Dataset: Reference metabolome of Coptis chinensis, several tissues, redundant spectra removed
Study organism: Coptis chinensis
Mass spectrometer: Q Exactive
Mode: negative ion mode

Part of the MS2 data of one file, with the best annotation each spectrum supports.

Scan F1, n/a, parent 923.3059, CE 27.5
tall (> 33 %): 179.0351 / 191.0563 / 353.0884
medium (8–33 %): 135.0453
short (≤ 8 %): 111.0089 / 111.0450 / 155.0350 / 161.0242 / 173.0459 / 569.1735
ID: Unassigned.

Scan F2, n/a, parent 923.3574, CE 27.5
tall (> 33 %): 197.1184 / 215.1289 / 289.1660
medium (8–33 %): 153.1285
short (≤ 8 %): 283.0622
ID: Unassigned.

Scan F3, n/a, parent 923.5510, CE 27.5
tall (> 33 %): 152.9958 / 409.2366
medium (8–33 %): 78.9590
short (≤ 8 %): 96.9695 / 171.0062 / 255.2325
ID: Unknown.

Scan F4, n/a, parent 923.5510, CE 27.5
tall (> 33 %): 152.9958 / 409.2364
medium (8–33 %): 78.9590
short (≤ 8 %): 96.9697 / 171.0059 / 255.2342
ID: Unknown.

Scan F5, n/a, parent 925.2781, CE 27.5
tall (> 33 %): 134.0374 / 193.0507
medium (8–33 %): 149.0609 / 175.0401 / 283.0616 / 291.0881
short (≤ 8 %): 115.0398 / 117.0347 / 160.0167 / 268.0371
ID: Not annotated.

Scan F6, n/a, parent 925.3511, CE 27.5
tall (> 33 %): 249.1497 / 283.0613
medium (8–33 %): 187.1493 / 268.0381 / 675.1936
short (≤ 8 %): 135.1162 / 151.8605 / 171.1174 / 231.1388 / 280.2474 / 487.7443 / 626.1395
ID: Not annotated.

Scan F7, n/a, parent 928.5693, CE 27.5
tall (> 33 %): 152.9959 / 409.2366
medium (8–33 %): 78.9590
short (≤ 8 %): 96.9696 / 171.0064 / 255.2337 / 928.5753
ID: Not annotated.

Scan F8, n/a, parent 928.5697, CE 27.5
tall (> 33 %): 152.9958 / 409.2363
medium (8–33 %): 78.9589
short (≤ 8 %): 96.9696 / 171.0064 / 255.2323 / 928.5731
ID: Not annotated.
